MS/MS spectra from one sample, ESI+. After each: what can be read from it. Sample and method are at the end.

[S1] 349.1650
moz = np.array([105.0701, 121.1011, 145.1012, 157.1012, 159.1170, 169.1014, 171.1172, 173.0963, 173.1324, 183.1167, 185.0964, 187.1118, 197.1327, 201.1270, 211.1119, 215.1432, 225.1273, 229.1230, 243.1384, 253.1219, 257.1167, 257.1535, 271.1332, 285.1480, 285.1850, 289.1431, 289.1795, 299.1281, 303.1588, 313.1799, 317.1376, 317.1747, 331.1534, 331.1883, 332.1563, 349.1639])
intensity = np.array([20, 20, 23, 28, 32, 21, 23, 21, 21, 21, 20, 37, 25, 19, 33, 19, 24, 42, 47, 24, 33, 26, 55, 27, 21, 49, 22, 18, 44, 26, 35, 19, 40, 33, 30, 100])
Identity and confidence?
Composition C19H25O6+; not identified further. Estimated probability 1.00. It comes off at 469 s.
Fragment ions: m/z 105.0701 C8H9+ | m/z 121.1011 C9H13+ | m/z 145.1012 C11H13+ | m/z 157.1012 C12H13+ | m/z 159.1170 C12H15+ | m/z 169.1014 C13H13+ | m/z 171.1172 C13H15+ | m/z 173.0963 C12H13O+ | m/z 173.1324 C13H17+ | m/z 183.1167 C14H15+ | m/z 185.0964 C13H13O+ | m/z 187.1118 C13H15O+ | m/z 197.1327 C15H17+ | m/z 201.1270 C14H17O+ | m/z 211.1119 C15H15O+ | m/z 215.1432 C15H19O+ | m/z 225.1273 C16H17O+ | m/z 229.1230 C15H17O2+ | m/z 243.1384 C16H19O2+ | m/z 253.1219 C17H17O2+ | m/z 257.1167 C16H17O3+ | m/z 257.1535 C17H21O2+ | m/z 271.1332 C17H19O3+ | m/z 285.1480 C18H21O3+ | m/z 289.1431 C17H21O4+ | m/z 299.1281 C18H19O4+ | m/z 303.1588 C18H23O4+ | m/z 317.1376 C18H21O5+ | m/z 331.1534 C19H23O5+ | m/z 349.1639 C19H25O6+ (precursor)

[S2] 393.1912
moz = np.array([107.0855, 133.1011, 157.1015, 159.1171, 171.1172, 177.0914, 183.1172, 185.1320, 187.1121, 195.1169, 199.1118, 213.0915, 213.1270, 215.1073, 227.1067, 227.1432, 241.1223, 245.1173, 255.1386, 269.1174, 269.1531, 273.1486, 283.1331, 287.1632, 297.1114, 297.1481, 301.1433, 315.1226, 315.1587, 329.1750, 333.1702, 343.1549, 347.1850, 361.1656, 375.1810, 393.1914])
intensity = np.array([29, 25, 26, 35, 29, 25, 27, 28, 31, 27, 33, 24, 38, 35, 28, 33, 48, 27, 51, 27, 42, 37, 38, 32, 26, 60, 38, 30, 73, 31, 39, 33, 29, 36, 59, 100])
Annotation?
Composition C21H29O7+; not identified further. Estimated probability 1.00. It comes off at 469 s.
Fragment ions: m/z 107.0855 C8H11+ | m/z 133.1011 C10H13+ | m/z 157.1015 C12H13+ | m/z 159.1171 C12H15+ | m/z 171.1172 C13H15+ | m/z 177.0914 C11H13O2+ | m/z 183.1172 C14H15+ | m/z 185.1320 C14H17+ | m/z 187.1121 C13H15O+ | m/z 195.1169 C15H15+ | m/z 199.1118 C14H15O+ | m/z 213.0915 C14H13O2+ | m/z 213.1270 C15H17O+ | m/z 215.1073 C14H15O2+ | m/z 227.1067 C15H15O2+ | m/z 227.1432 C16H19O+ | m/z 241.1223 C16H17O2+ | m/z 245.1173 C15H17O3+ | m/z 255.1386 C17H19O2+ | m/z 269.1531 C18H21O2+ | m/z 273.1486 C17H21O3+ | m/z 283.1331 C18H19O3+ | m/z 287.1632 C18H23O3+ | m/z 297.1114 C18H17O4+ | m/z 297.1481 C19H21O3+ | m/z 301.1433 C18H21O4+ | m/z 315.1226 C18H19O5+ | m/z 315.1587 C19H23O4+ | m/z 329.1750 C20H25O4+ | m/z 333.1702 C19H25O5+ | m/z 343.1549 C20H23O5+ | m/z 347.1850 C20H27O5+ | m/z 361.1656 C20H25O6+ | m/z 375.1810 C21H27O6+ | m/z 393.1914 C21H29O7+ (precursor)

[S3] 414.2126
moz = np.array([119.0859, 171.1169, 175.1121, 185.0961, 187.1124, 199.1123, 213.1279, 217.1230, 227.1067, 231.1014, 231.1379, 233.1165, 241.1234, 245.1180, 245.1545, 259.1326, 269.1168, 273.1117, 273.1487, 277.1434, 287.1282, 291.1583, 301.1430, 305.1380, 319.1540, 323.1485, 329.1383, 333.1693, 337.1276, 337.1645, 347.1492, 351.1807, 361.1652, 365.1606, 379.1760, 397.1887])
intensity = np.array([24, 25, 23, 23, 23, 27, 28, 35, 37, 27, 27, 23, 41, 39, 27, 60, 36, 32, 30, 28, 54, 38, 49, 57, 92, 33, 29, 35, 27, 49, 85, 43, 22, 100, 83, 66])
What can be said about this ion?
C20H32NO8+; most likely C20H28O8 as [M+NH4]+. No structure assigned. Estimated probability 0.95. It comes off at 471 s.
Fragment ions: m/z 119.0859 C9H11+ | m/z 171.1169 C13H15+ | m/z 175.1121 C12H15O+ | m/z 185.0961 C13H13O+ | m/z 187.1124 C13H15O+ | m/z 199.1123 C14H15O+ | m/z 213.1279 C15H17O+ | m/z 217.1230 C14H17O2+ | m/z 227.1067 C15H15O2+ | m/z 231.1379 C15H19O2+ | m/z 233.1165 C14H17O3+ | m/z 245.1545 C16H21O2+ | m/z 269.1168 C17H17O3+ | m/z 273.1487 C17H21O3+ | m/z 277.1434 C16H21O4+ | m/z 287.1282 C17H19O4+ | m/z 291.1583 C17H23O4+ | m/z 301.1430 C18H21O4+ | m/z 305.1380 C17H21O5+ | m/z 319.1540 C18H23O5+ | m/z 323.1485 C17H23O6+ | m/z 329.1383 C19H21O5+ | m/z 333.1693 C19H25O5+ | m/z 337.1276 C17H21O7+ | m/z 337.1645 C18H25O6+ | m/z 347.1492 C19H23O6+ | m/z 351.1807 C19H27O6+ | m/z 361.1652 C20H25O6+ | m/z 365.1606 C19H25O7+ | m/z 379.1760 C20H27O7+

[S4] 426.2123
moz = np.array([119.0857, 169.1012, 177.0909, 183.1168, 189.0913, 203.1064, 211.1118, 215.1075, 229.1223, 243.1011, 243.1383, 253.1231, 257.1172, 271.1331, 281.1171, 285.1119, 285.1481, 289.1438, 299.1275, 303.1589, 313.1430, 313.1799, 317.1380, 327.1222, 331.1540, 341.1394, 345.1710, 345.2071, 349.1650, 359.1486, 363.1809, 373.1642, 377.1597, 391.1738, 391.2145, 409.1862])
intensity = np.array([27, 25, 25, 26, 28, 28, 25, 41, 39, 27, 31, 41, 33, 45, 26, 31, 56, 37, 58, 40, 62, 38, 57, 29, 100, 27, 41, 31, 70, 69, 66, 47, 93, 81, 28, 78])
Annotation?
C21H32NO8+; most likely C21H28O8 as [M+NH4]+. No structure assigned. Estimated probability 0.94. It comes off at 471 s.
Fragment ions: m/z 119.0857 C9H11+ | m/z 169.1012 C13H13+ | m/z 177.0909 C11H13O2+ | m/z 183.1168 C14H15+ | m/z 189.0913 C12H13O2+ | m/z 203.1064 C13H15O2+ | m/z 211.1118 C15H15O+ | m/z 215.1075 C14H15O2+ | m/z 229.1223 C15H17O2+ | m/z 243.1383 C16H19O2+ | m/z 281.1171 C18H17O3+ | m/z 285.1481 C18H21O3+ | m/z 289.1438 C17H21O4+ | m/z 299.1275 C18H19O4+ | m/z 303.1589 C18H23O4+ | m/z 313.1430 C19H21O4+ | m/z 313.1799 C20H25O3+ | m/z 317.1380 C18H21O5+ | m/z 327.1222 C19H19O5+ | m/z 331.1540 C19H23O5+ | m/z 341.1394 C20H21O5+ | m/z 345.1710 C20H25O5+ | m/z 349.1650 C19H25O6+ | m/z 359.1486 C20H23O6+ | m/z 363.1809 C20H27O6+ | m/z 373.1642 C21H25O6+ | m/z 377.1597 C20H25O7+ | m/z 391.1738 C21H27O7+ | m/z 409.1862 C21H29O8+

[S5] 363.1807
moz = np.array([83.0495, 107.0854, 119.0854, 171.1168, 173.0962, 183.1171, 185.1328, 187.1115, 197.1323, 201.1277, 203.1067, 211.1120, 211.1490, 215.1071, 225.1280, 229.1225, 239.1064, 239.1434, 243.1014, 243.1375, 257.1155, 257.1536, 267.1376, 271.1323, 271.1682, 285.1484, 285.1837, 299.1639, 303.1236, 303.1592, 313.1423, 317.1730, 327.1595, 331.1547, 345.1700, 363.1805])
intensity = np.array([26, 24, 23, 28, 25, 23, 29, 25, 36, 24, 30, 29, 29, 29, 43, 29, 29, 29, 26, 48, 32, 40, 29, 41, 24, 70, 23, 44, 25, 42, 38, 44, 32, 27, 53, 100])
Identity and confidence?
Composition C20H27O6+; not identified further. Estimated probability 1.00. It comes off at 472 s.
Fragment ions: m/z 83.0495 C5H7O+ | m/z 107.0854 C8H11+ | m/z 119.0854 C9H11+ | m/z 171.1168 C13H15+ | m/z 173.0962 C12H13O+ | m/z 183.1171 C14H15+ | m/z 185.1328 C14H17+ | m/z 187.1115 C13H15O+ | m/z 197.1323 C15H17+ | m/z 201.1277 C14H17O+ | m/z 203.1067 C13H15O2+ | m/z 211.1120 C15H15O+ | m/z 211.1490 C16H19+ | m/z 215.1071 C14H15O2+ | m/z 225.1280 C16H17O+ | m/z 229.1225 C15H17O2+ | m/z 239.1434 C17H19O+ | m/z 243.1014 C15H15O3+ | m/z 243.1375 C16H19O2+ | m/z 257.1536 C17H21O2+ | m/z 267.1376 C18H19O2+ | m/z 271.1323 C17H19O3+ | m/z 271.1682 C18H23O2+ | m/z 285.1484 C18H21O3+ | m/z 285.1837 C19H25O2+ | m/z 299.1639 C19H23O3+ | m/z 303.1236 C17H19O5+ | m/z 303.1592 C18H23O4+ | m/z 313.1423 C19H21O4+ | m/z 327.1595 C20H23O4+ | m/z 331.1547 C19H23O5+ | m/z 345.1700 C20H25O5+ | m/z 363.1805 C20H27O6+ (precursor)

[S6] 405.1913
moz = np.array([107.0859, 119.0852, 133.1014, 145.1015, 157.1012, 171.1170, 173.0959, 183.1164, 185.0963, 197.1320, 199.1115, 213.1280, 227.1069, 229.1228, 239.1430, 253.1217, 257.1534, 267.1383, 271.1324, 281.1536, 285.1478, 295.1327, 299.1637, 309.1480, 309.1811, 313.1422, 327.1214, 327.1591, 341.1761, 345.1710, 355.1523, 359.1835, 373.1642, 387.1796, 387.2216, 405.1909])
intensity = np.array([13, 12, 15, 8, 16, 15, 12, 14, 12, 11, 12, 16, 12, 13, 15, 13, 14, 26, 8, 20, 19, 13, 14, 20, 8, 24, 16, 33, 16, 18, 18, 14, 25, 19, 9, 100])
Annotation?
Composition C22H29O7+; not identified further. Estimated probability 1.00. It comes off at 473 s.
Fragment ions: m/z 107.0859 C8H11+ | m/z 119.0852 C9H11+ | m/z 133.1014 C10H13+ | m/z 145.1015 C11H13+ | m/z 157.1012 C12H13+ | m/z 171.1170 C13H15+ | m/z 173.0959 C12H13O+ | m/z 183.1164 C14H15+ | m/z 185.0963 C13H13O+ | m/z 197.1320 C15H17+ | m/z 199.1115 C14H15O+ | m/z 213.1280 C15H17O+ | m/z 227.1069 C15H15O2+ | m/z 229.1228 C15H17O2+ | m/z 239.1430 C17H19O+ | m/z 253.1217 C17H17O2+ | m/z 257.1534 C17H21O2+ | m/z 267.1383 C18H19O2+ | m/z 271.1324 C17H19O3+ | m/z 281.1536 C19H21O2+ | m/z 285.1478 C18H21O3+ | m/z 295.1327 C19H19O3+ | m/z 299.1637 C19H23O3+ | m/z 309.1480 C20H21O3+ | m/z 313.1422 C19H21O4+ | m/z 327.1214 C19H19O5+ | m/z 327.1591 C20H23O4+ | m/z 341.1761 C21H25O4+ | m/z 345.1710 C20H25O5+ | m/z 355.1523 C21H23O5+ | m/z 373.1642 C21H25O6+ | m/z 387.1796 C22H27O6+ | m/z 405.1909 C22H29O7+ (precursor)

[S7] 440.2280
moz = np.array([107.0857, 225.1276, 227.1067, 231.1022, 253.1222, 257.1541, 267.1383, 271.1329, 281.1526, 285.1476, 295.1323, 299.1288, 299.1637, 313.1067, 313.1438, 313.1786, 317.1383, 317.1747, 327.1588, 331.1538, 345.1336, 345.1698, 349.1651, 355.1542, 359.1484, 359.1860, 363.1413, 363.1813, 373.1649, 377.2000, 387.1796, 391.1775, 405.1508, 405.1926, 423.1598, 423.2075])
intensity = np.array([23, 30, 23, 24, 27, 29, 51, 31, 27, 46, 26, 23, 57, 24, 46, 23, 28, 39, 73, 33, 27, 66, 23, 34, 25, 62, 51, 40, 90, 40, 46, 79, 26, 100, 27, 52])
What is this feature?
C22H34NO8+; most likely C22H30O8 as [M+NH4]+. No structure assigned. Estimated probability 0.97. It comes off at 473 s.
Fragment ions: m/z 107.0857 C8H11+ | m/z 225.1276 C16H17O+ | m/z 227.1067 C15H15O2+ | m/z 231.1022 C14H15O3+ | m/z 257.1541 C17H21O2+ | m/z 281.1526 C19H21O2+ | m/z 295.1323 C19H19O3+ | m/z 299.1637 C19H23O3+ | m/z 313.1438 C19H21O4+ | m/z 313.1786 C20H25O3+ | m/z 317.1747 C19H25O4+ | m/z 327.1588 C20H23O4+ | m/z 331.1538 C19H23O5+ | m/z 345.1336 C19H21O6+ | m/z 345.1698 C20H25O5+ | m/z 349.1651 C19H25O6+ | m/z 355.1542 C21H23O5+ | m/z 359.1484 C20H23O6+ | m/z 359.1860 C21H27O5+ | m/z 363.1813 C20H27O6+ | m/z 373.1649 C21H25O6+ | m/z 387.1796 C22H27O6+ | m/z 405.1926 C22H29O7+

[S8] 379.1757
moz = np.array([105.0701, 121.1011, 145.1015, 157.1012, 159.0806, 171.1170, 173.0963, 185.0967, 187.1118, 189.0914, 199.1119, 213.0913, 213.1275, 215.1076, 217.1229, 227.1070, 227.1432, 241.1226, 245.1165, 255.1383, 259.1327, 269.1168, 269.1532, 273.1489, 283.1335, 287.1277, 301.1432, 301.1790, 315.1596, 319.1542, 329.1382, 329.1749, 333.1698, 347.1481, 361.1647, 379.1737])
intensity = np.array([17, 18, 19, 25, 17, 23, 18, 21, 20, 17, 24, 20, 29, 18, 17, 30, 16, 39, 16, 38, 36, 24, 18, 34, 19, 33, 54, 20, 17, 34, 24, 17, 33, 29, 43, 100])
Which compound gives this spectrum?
Composition C20H27O7+; not identified further. Estimated probability 1.00. It comes off at 474 s.
Fragment ions: m/z 105.0701 C8H9+ | m/z 121.1011 C9H13+ | m/z 145.1015 C11H13+ | m/z 157.1012 C12H13+ | m/z 159.0806 C11H11O+ | m/z 171.1170 C13H15+ | m/z 173.0963 C12H13O+ | m/z 185.0967 C13H13O+ | m/z 187.1118 C13H15O+ | m/z 189.0914 C12H13O2+ | m/z 199.1119 C14H15O+ | m/z 213.0913 C14H13O2+ | m/z 213.1275 C15H17O+ | m/z 215.1076 C14H15O2+ | m/z 217.1229 C14H17O2+ | m/z 227.1070 C15H15O2+ | m/z 227.1432 C16H19O+ | m/z 241.1226 C16H17O2+ | m/z 245.1165 C15H17O3+ | m/z 255.1383 C17H19O2+ | m/z 259.1327 C16H19O3+ | m/z 269.1168 C17H17O3+ | m/z 269.1532 C18H21O2+ | m/z 273.1489 C17H21O3+ | m/z 283.1335 C18H19O3+ | m/z 287.1277 C17H19O4+ | m/z 301.1432 C18H21O4+ | m/z 301.1790 C19H25O3+ | m/z 315.1596 C19H23O4+ | m/z 319.1542 C18H23O5+ | m/z 329.1382 C19H21O5+ | m/z 333.1698 C19H25O5+ | m/z 347.1481 C19H23O6+ | m/z 361.1647 C20H25O6+ | m/z 379.1737 C20H27O7+ (precursor)

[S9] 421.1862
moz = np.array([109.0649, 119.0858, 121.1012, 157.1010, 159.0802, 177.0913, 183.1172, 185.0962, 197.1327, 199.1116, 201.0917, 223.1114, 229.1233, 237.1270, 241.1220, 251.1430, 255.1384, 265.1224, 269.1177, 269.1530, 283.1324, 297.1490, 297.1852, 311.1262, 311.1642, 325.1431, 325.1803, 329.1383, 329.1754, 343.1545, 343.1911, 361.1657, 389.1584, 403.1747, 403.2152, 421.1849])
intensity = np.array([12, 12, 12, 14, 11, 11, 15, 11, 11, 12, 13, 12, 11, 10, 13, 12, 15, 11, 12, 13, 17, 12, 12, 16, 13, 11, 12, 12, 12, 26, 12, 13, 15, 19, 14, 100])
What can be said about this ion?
C22H29O8+; most likely C22H28O8 as [M+H]+. No structure assigned. Estimated probability 0.90. It comes off at 475 s.
Fragment ions: m/z 109.0649 C7H9O+ | m/z 119.0858 C9H11+ | m/z 121.1012 C9H13+ | m/z 157.1010 C12H13+ | m/z 159.0802 C11H11O+ | m/z 177.0913 C11H13O2+ | m/z 183.1172 C14H15+ | m/z 185.0962 C13H13O+ | m/z 197.1327 C15H17+ | m/z 199.1116 C14H15O+ | m/z 201.0917 C13H13O2+ | m/z 223.1114 C16H15O+ | m/z 229.1233 C15H17O2+ | m/z 237.1270 C17H17O+ | m/z 241.1220 C16H17O2+ | m/z 251.1430 C18H19O+ | m/z 255.1384 C17H19O2+ | m/z 269.1177 C17H17O3+ | m/z 269.1530 C18H21O2+ | m/z 283.1324 C18H19O3+ | m/z 297.1490 C19H21O3+ | m/z 297.1852 C20H25O2+ | m/z 311.1642 C20H23O3+ | m/z 325.1431 C20H21O4+ | m/z 325.1803 C21H25O3+ | m/z 329.1383 C19H21O5+ | m/z 329.1754 C20H25O4+ | m/z 343.1545 C20H23O5+ | m/z 343.1911 C21H27O4+ | m/z 361.1657 C20H25O6+ | m/z 389.1584 C21H25O7+ | m/z 403.1747 C22H27O7+ | m/z 421.1849 C22H29O8+ (precursor)

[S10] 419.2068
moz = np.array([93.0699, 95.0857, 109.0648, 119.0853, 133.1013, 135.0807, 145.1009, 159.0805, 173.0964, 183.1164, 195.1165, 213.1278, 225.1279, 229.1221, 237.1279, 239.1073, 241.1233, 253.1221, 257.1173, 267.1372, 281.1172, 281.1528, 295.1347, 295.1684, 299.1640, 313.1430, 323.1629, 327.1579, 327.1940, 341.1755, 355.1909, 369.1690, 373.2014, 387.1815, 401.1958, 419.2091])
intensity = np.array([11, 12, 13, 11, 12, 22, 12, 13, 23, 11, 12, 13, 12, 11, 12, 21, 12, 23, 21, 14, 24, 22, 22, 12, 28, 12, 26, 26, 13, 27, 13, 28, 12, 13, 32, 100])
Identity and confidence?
Composition C23H31O7+; not identified further. Estimated probability 1.00. It comes off at 476 s.
Fragment ions: m/z 93.0699 C7H9+ | m/z 95.0857 C7H11+ | m/z 109.0648 C7H9O+ | m/z 119.0853 C9H11+ | m/z 133.1013 C10H13+ | m/z 135.0807 C9H11O+ | m/z 145.1009 C11H13+ | m/z 159.0805 C11H11O+ | m/z 173.0964 C12H13O+ | m/z 183.1164 C14H15+ | m/z 195.1165 C15H15+ | m/z 213.1278 C15H17O+ | m/z 225.1279 C16H17O+ | m/z 229.1221 C15H17O2+ | m/z 237.1279 C17H17O+ | m/z 239.1073 C16H15O2+ | m/z 241.1233 C16H17O2+ | m/z 253.1221 C17H17O2+ | m/z 257.1173 C16H17O3+ | m/z 267.1372 C18H19O2+ | m/z 281.1528 C19H21O2+ | m/z 295.1684 C20H23O2+ | m/z 299.1640 C19H23O3+ | m/z 313.1430 C19H21O4+ | m/z 323.1629 C21H23O3+ | m/z 327.1579 C20H23O4+ | m/z 327.1940 C21H27O3+ | m/z 341.1755 C21H25O4+ | m/z 355.1909 C22H27O4+ | m/z 369.1690 C22H25O5+ | m/z 373.2014 C22H29O5+ | m/z 387.1815 C22H27O6+ | m/z 401.1958 C23H29O6+ | m/z 419.2091 C23H31O7+ (precursor)

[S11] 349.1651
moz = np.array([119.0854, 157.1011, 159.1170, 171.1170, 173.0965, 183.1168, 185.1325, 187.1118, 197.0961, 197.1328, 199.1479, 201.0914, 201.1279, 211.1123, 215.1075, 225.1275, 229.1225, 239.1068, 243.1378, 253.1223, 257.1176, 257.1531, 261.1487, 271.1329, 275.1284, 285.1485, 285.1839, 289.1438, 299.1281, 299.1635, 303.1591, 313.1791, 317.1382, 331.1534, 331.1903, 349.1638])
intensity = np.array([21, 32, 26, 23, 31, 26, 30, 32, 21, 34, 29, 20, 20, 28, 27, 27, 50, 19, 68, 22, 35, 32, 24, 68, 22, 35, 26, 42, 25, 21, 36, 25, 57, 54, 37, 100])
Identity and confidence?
Composition C19H25O6+; not identified further. Estimated probability 1.00. It comes off at 477 s.
Fragment ions: m/z 119.0854 C9H11+ | m/z 157.1011 C12H13+ | m/z 159.1170 C12H15+ | m/z 171.1170 C13H15+ | m/z 173.0965 C12H13O+ | m/z 183.1168 C14H15+ | m/z 185.1325 C14H17+ | m/z 187.1118 C13H15O+ | m/z 197.0961 C14H13O+ | m/z 197.1328 C15H17+ | m/z 199.1479 C15H19+ | m/z 201.0914 C13H13O2+ | m/z 201.1279 C14H17O+ | m/z 211.1123 C15H15O+ | m/z 215.1075 C14H15O2+ | m/z 225.1275 C16H17O+ | m/z 229.1225 C15H17O2+ | m/z 239.1068 C16H15O2+ | m/z 243.1378 C16H19O2+ | m/z 253.1223 C17H17O2+ | m/z 257.1176 C16H17O3+ | m/z 257.1531 C17H21O2+ | m/z 261.1487 C16H21O3+ | m/z 271.1329 C17H19O3+ | m/z 275.1284 C16H19O4+ | m/z 285.1485 C18H21O3+ | m/z 289.1438 C17H21O4+ | m/z 299.1281 C18H19O4+ | m/z 303.1591 C18H23O4+ | m/z 317.1382 C18H21O5+ | m/z 331.1534 C19H23O5+ | m/z 349.1638 C19H25O6+ (precursor)

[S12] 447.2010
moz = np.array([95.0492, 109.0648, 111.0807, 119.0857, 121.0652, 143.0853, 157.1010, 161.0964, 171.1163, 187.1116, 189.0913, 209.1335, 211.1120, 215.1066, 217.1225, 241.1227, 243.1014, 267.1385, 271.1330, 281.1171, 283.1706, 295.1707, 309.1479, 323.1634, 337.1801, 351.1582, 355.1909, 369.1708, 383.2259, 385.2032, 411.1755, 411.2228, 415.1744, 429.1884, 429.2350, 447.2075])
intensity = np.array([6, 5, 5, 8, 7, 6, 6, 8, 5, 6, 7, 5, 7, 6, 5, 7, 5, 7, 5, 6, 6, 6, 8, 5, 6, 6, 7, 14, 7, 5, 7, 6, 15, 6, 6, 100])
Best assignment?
Unknown. It comes off at 478 s.

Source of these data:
Source given for the study: environmental samples
Instrument: Q Exactive
Material: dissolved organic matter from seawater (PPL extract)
Extract: solid phase extraction (PPL), methanol
Method: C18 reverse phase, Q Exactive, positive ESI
Data set: Lab ETNP 2017 and 2018
